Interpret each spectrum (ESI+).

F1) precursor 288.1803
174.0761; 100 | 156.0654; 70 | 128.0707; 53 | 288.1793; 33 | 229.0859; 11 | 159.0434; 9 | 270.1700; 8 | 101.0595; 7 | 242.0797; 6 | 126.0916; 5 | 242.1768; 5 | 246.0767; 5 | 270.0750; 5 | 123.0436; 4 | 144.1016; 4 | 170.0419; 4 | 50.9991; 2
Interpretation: Ion C14H26NO5+, likely [M+H]+ of C14H25NO5; structure open. Class: Carboxylic acids and derivatives. Elutes at 10.0 min.
Peaks: 288.1793 precursor; 270.1700 C14H24NO4+ loss of H2O; 174.0761 C7H12NO4+ loss of C7H14O; 156.0654 C7H10NO3+ loss of C7H16O2; 144.1016 C7H14NO2+ loss of C7H12O3; 128.0707 C6H10NO2+ loss of C8H16O3; 126.0916 C7H12NO+ loss of C7H14O4; 123.0436 C7H7O2+ loss of C7H19NO3; 101.0595 C5H9O2+ loss of C9H17NO3

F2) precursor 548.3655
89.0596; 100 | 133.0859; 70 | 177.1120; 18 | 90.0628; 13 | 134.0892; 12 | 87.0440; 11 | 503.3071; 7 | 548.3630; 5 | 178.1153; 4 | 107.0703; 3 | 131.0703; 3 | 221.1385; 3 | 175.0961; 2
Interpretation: Ion C24H54NO12+, likely [M+NH4]+ of C24H50O12; structure open. Class: Organooxygen compounds. Elutes at 9.9 min.
Possible structures for C24H50O12 [M+NH4]+ (probability): CCOCCOCCOCCOCCOCCOCCOCCOCCOCCOCCOCCO (in silico): 0.13; other: 0.87
Peaks: 548.3630 precursor; 503.3071 C22H47O12+ loss of C2H7N; 177.1120 C8H17O4+; 133.0859 C6H13O3+; 89.0596 C4H9O2+; 87.0440 C4H7O2+

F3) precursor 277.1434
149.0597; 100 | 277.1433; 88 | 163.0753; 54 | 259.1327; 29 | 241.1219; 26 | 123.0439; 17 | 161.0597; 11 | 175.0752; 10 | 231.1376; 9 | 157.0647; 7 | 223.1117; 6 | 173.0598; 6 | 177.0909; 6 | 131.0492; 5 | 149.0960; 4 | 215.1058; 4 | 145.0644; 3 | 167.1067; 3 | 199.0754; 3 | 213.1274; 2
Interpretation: Ion formula C16H21O4+; adduct and structure open. Elutes at 10.0 min.
Peaks: 277.1433 precursor; 259.1327 C16H19O3+ loss of H2O; 241.1219 C16H17O2+ loss of 2 H2O; 231.1376 C15H19O2+ loss of CH2O2; 223.1117 C16H15O+ loss of 3 H2O; 215.1058 C14H15O2+ loss of C2H6O2; 177.0909 C11H13O2+ loss of C5H8O2; 175.0752 C11H11O2+ loss of C5H10O2; 173.0598 C11H9O2+ loss of C5H12O2; 163.0753 C10H11O2+ loss of C6H10O2; 161.0597 C10H9O2+ loss of C6H12O2; 157.0647 C11H9O+ loss of C5H12O3; 149.0960 C10H13O+ loss of C6H8O3; 149.0597 C9H9O2+ loss of C7H12O2; 131.0492 C9H7O+ loss of C7H14O3; 123.0439 C7H7O2+ loss of C9H14O2

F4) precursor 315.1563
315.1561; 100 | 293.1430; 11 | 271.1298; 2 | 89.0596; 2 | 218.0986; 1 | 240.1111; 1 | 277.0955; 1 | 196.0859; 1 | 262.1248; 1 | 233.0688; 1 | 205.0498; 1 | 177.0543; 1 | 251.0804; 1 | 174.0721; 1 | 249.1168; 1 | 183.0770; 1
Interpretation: Unknown. Elutes at 10.0 min.

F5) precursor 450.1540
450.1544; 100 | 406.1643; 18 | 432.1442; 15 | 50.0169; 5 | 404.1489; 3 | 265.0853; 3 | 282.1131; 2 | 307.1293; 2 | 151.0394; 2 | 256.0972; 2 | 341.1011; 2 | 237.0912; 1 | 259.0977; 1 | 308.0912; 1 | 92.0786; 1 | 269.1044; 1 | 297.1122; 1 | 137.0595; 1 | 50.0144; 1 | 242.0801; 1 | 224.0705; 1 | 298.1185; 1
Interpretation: Ion C25H24NO7+, likely [M+H]+ of C25H23NO7; structure open. Elutes at 10.0 min.
Peaks: 450.1544 precursor; 432.1442 C25H22NO6+ loss of H2O; 406.1643 C24H24NO5+ loss of CO2; 404.1489 C24H22NO5+ loss of CH2O2; 341.1011 C19H17O6+ loss of C6H7NO; 308.0912 C18H14NO4+ loss of C7H10O3; 297.1122 C18H17O4+ loss of C7H7NO3; 282.1131 C17H16NO3+ loss of C8H8O4; 265.0853 C17H13O3+ loss of C8H11NO4; 256.0972 C15H14NO3+ loss of C10H10O4; 237.0912 C16H13O2+; 151.0394 C8H7O3+; 137.0595 C8H9O2+

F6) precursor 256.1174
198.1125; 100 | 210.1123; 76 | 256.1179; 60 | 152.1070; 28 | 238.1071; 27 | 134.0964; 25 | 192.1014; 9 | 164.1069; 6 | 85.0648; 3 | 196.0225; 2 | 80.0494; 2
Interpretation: Ion C12H18NO5+, likely [M+H]+ of C12H17NO5; structure open. Elutes at 10.0 min.
Peaks: 256.1179 precursor; 238.1071 C12H16NO4+ loss of H2O; 210.1123 C11H16NO3+ loss of CH2O2; 198.1125 C10H16NO3+ loss of C2H2O2; 192.1014 C11H14NO2+ loss of CH2O2 + H2O; 164.1069 C10H14NO+ loss of C2H4O4; 152.1070 C9H14NO+ loss of C3H4O4; 134.0964 C9H12N+ loss of C3H6O5

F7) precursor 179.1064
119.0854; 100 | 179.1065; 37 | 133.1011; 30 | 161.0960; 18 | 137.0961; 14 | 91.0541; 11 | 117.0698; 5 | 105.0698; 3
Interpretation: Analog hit: 3-hydroxy-4,6-nonadienoic acid | CCC=CC=CC(O)CC(=O)O | [M+H-H2O]+ | delta +26.0157 | +C2H2. Ion formula C11H15O2+. Suggests C2H2 more (two carbons and a double bond). The formula is firmer than the structure. Elutes at 10.1 min.
Peaks: 179.1065 precursor; 161.0960 C11H13O+ loss of H2O; 137.0961 C9H13O+ loss of C2H2O; 133.1011 C10H13+ loss of CH2O2; 119.0854 C9H11+ loss of C2H4O2; 117.0698 C9H9+ loss of C2H6O2; 105.0698 C8H9+ loss of C3H6O2; 91.0541 C7H7+ loss of C4H8O2

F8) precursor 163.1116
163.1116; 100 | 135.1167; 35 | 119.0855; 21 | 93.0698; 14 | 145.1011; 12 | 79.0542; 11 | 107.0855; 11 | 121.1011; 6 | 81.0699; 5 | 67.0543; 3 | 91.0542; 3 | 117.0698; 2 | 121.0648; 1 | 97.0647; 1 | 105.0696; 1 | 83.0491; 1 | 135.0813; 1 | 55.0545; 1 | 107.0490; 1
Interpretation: Ion formula C11H15O+; adduct and structure open. Elutes at 9.9 min.
Peaks: 163.1116 precursor; 145.1011 C11H13+ loss of H2O; 135.1167 C10H15+ loss of CO; 121.1011 C9H13+ loss of C2H2O; 121.0648 C8H9O+ loss of C3H6; 119.0855 C9H11+ loss of C2H4O; 117.0698 C9H9+ loss of C2H6O; 107.0855 C8H11+ loss of C3H4O; 97.0647 C6H9O+ loss of C5H6; 93.0698 C7H9+ loss of C4H6O; 91.0542 C7H7+ loss of C4H8O; 81.0699 C6H9+ loss of C5H6O; 79.0542 C6H7+ loss of C5H8O; 67.0543 C5H7+ loss of C6H8O

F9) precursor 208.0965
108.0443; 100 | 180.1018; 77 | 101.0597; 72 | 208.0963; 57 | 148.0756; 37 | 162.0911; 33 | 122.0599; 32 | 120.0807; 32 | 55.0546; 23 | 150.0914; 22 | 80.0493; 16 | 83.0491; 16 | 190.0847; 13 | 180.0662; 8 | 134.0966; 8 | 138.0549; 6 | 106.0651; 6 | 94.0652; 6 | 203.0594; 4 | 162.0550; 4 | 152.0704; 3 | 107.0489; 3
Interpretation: Ion formula C11H14NO3+; adduct and structure open. Elutes at 9.9 min.
Possible structures (probability): 5-[2-formyl-5-(hydroxymethyl)pyrrol-1-yl]pentanoic acid, O=Cc1ccc(CO)n1CCCCC(=O)O as [M+H-H2O]+ (in silico): 0.06; CC(C)C1C(=O)OCc2ccc(C=O)n21 as [M+H]+: 0.06; CC(CC(=O)O)Cn1c(C=O)ccc1CO as [M+H-H2O]+ (in silico): 0.03; other: 0.85
Peaks: 208.0963 precursor; 180.1018 C10H14NO2+ loss of CO; 180.0662 C9H10NO3+ loss of C2H4; 162.0911 C10H12NO+ loss of CH2O2; 150.0914 C9H12NO+ loss of C2H2O2; 148.0756 C9H10NO+ loss of C2H4O2; 138.0549 C7H8NO2+ loss of C4H6O; 134.0966 C9H12N+ loss of C2H2O3; 122.0599 C7H8NO+ loss of C4H6O2; 120.0807 C8H10N+ loss of C3H4O3; 108.0443 C6H6NO+ loss of C5H8O2; 106.0651 C7H8N+ loss of C4H6O3; 101.0597 C5H9O2+ loss of C6H5NO; 94.0652 C6H8N+ loss of C5H6O3; 83.0491 C5H7O+ loss of C6H7NO2; 80.0493 C5H6N+ loss of C6H8O3; 55.0546 C4H7+ loss of C7H7NO3

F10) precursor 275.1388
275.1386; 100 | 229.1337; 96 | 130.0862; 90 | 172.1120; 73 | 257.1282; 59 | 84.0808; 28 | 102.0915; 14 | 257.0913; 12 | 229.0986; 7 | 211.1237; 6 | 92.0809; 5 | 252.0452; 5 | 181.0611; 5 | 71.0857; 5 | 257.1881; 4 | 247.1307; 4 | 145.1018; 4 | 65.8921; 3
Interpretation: Ion C15H19N2O3+, likely [M+H]+ of C15H18N2O3; structure open. Elutes at 9.8 min.
Possible structures for C15H18N2O3 [M+H]+ (probability): CC(C)C(NCC(=O)c1c[nH]c2ccccc12)C(=O)O (in silico): 0.12; other: 0.88
Peaks: 275.1386 precursor; 257.1282 C15H17N2O2+ loss of H2O; 229.1337 C14H17N2O+ loss of CH2O2; 211.1237 C14H15N2+ loss of CH2O2 + H2O; 181.0611 C8H9N2O3+ loss of C7H10; 172.1120 C12H14N+ loss of C3H5NO3; 130.0862 C6H12NO2+ loss of C9H7NO; 102.0915 C5H12NO+ loss of C10H7NO2; 84.0808 C5H10N+ loss of C10H9NO3; 71.0857 C5H11+

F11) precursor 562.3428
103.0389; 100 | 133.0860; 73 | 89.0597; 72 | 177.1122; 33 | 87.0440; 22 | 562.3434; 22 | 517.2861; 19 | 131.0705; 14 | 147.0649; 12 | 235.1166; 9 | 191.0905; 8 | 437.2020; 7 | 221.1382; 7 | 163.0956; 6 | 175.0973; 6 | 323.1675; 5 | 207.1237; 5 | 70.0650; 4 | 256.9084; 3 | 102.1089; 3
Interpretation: Ion C24H52NO13+, likely [M+NH4]+ of C24H48O13; structure open. Class: Carboxylic acids and derivatives. Elutes at 9.9 min.
Possible structures for C24H48O13 [M+NH4]+ (probability): CCOC(=O)COCCOCCOCCOCCOCCOCCOCCOCCOCCOCCO (in silico): 0.19; COC(=O)CCOCCOCCOCCOCCOCCOCCOCCOCCOCCOCCO: 0.03; other: 0.78
Peaks: 562.3434 precursor; 517.2861 C22H45O13+ loss of C2H7N; 235.1166 C10H19O6+; 221.1382 C10H21O5+; 191.0905 C8H15O5+; 177.1122 C8H17O4+; 175.0973 C8H15O4+; 163.0956 C7H15O4+; 147.0649 C6H11O4+; 133.0860 C6H13O3+; 131.0705 C6H11O3+; 103.0389 C4H7O3+; 89.0597 C4H9O2+; 87.0440 C4H7O2+

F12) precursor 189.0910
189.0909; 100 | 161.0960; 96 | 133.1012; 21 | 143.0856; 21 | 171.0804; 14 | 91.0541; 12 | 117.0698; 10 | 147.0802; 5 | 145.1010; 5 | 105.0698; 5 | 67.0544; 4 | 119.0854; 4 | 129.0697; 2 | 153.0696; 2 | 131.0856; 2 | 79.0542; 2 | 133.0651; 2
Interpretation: Ion formula C12H13O2+; adduct and structure open. Elutes at 10.0 min.
Peaks: 189.0909 precursor; 171.0804 C12H11O+ loss of H2O; 161.0960 C11H13O+ loss of CO; 147.0802 C10H11O+ loss of C2H2O; 145.1010 C11H13+ loss of CO2; 143.0856 C11H11+ loss of CH2O2; 133.1012 C10H13+ loss of C2O2; 117.0698 C9H9+ loss of C3H4O2; 105.0698 C8H9+ loss of C4H4O2; 91.0541 C7H7+ loss of C5H6O2; 67.0544 C5H7+ loss of C7H6O2

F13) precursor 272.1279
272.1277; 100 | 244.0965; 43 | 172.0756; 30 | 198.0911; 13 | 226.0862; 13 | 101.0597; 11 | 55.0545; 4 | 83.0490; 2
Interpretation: Ion formula C16H18NO3+; adduct and structure open. Elutes at 9.9 min.
Peaks: 272.1277 precursor; 244.0965 C14H14NO3+ loss of C2H4; 226.0862 C14H12NO2+ loss of C2H6O; 198.0911 C13H12NO+ loss of C3H6O2; 172.0756 C11H10NO+ loss of C5H8O2; 101.0597 C5H9O2+ loss of C11H9NO; 83.0490 C5H7O+ loss of C11H11NO2; 55.0545 C4H7+

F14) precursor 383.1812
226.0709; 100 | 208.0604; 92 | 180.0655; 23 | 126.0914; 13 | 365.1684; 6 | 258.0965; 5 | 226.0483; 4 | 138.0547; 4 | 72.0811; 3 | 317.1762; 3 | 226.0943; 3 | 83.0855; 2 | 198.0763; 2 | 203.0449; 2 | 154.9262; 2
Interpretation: Formula C18H26N2O7 ([M+H]+), rings plus double bonds: 7. No structure assigned. Elutes at 10.0 min.
Peaks: 258.0965 C11H16NO6+ loss of C7H11NO; 226.0709 C10H12NO5+ loss of C8H15NO2; 208.0604 C10H10NO4+ loss of C8H17NO3; 180.0655 C9H10NO3+; 126.0914 C7H12NO+

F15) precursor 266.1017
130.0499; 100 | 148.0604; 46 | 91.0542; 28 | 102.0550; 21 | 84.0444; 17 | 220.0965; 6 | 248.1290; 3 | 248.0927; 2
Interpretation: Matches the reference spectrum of N-Phenylacetylglutamic acid. Formula C13H15NO5, ion [M+H]+, structure O=C(O)CCC(NC(=O)Cc1ccccc1)C(=O)O. Belongs to Organic acids and derivatives / Carboxylic acids and derivatives. Elutes at 10.0 min.
Peaks: 220.0965 C12H14NO3+ loss of CH2O2; 148.0604 C5H10NO4+ loss of C8H6O; 130.0499 C5H8NO3+ loss of C8H8O2; 102.0550 C4H8NO2+ loss of C9H8O3; 91.0542 C7H7+ benzyl/tropylium; 84.0444 C4H6NO+ loss of C9H10O4

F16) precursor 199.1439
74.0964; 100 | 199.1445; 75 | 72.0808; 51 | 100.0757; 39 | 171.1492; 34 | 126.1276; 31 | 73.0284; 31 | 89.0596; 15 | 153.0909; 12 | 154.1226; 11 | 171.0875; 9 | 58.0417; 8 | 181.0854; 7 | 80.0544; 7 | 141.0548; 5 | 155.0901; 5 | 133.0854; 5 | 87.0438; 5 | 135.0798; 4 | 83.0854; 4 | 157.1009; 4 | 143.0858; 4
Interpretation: Ion formula C10H19N2O2+; adduct and structure open. Elutes at 9.9 min.
Possible structures for C10H18N2O2 [M+H]+ (probability): 3,6-Diisopropylpiperazine-2,5-dione, CC(C)C1NC(=O)C(C(C)C)NC1=O: 0.16; other: 0.84
Peaks: 199.1445 precursor; 171.1492 C9H19N2O+ loss of CO; 154.1226 C9H16NO+ loss of CH3NO; 153.0909 C9H13O2+ loss of CH6N2; 135.0798 C9H11O+ loss of CH8N2O; 126.1276 C8H16N+ loss of C2H3NO2; 100.0757 C5H10NO+ loss of C5H9NO; 87.0438 C4H7O2+ loss of C6H12N2; 83.0854 C6H11+ loss of C4H8N2O2; 74.0964 C4H12N+ loss of C6H7NO2; 73.0284 C3H5O2+ loss of C7H14N2; 72.0808 C4H10N+ loss of C6H9NO2

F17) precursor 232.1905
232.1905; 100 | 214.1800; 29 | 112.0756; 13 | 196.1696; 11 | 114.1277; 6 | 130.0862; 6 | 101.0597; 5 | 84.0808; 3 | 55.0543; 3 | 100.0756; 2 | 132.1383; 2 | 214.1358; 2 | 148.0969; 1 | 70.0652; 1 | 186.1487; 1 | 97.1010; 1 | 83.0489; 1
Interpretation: Ion C12H26NO3+, likely [M+H]+ of C12H25NO3; structure open. Elutes at 9.8 min.
Peaks: 232.1905 precursor; 214.1800 C12H24NO2+ loss of H2O; 196.1696 C12H22NO+ loss of 2 H2O; 148.0969 C6H14NO3+ loss of C6H12; 132.1383 C7H18NO+ loss of C5H8O2; 130.0862 C6H12NO2+ loss of C6H14O; 114.1277 C7H16N+ loss of C5H10O3; 112.0756 C6H10NO+ loss of C6H16O2; 101.0597 C5H9O2+ loss of C7H17NO; 100.0756 C5H10NO+ loss of C7H16O2; 84.0808 C5H10N+ loss of C7H16O3; 55.0543 C4H7+ loss of C8H19NO3

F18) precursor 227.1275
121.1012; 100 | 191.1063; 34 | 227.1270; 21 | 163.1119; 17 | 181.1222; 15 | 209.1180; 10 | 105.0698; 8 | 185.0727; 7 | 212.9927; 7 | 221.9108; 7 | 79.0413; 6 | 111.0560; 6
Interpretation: Ion C12H19O4+, likely [M+H]+ of C12H18O4; structure open. Elutes at 10.0 min.
Possible structures for C12H18O4 [M+H]+ (probability): O=C(O)CC1CCC2C(CC(=O)O)CCC12: 0.12; 2-[3-(carboxymethyl)-2-bicyclo[2.2.2]octanyl]acetic acid, O=C(O)CC1C2CCC(CC2)C1CC(=O)O: 0.06; other: 0.82
Peaks: 227.1270 precursor; 209.1180 C12H17O3+ loss of H2O; 191.1063 C12H15O2+ loss of 2 H2O; 181.1222 C11H17O2+ loss of CH2O2; 163.1119 C11H15O+ loss of CH2O2 + H2O; 121.1012 C9H13+ loss of C3H6O4; 105.0698 C8H9+ loss of C4H10O4

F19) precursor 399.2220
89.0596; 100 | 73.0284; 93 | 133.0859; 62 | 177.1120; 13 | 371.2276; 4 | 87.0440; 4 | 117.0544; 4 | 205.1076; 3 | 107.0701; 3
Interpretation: Ion C17H35O10+, likely [M+H]+ of C17H34O10; structure open. Elutes at 10.0 min.
Possible structures for C17H34O10 [M+H]+ (probability): O=COCCOCCOCCOCCOCCOCCOCCOCCO (in silico): 0.17; O=C(O)CCOCCOCCOCCOCCOCCOCCOCCO: 0.15; other: 0.68
Peaks: 177.1120 C8H17O4+; 133.0859 C6H13O3+; 89.0596 C4H9O2+; 73.0284 C3H5O2+

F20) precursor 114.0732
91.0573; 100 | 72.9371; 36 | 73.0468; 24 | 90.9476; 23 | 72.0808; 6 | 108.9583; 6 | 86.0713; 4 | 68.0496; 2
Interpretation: No confident match or formula. Elutes at 9.9 min.

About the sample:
Species: Homo sapiens
Material: stool
Method: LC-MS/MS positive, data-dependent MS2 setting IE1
Extract: lyophilized
Treatment: vegan diet
Dataset: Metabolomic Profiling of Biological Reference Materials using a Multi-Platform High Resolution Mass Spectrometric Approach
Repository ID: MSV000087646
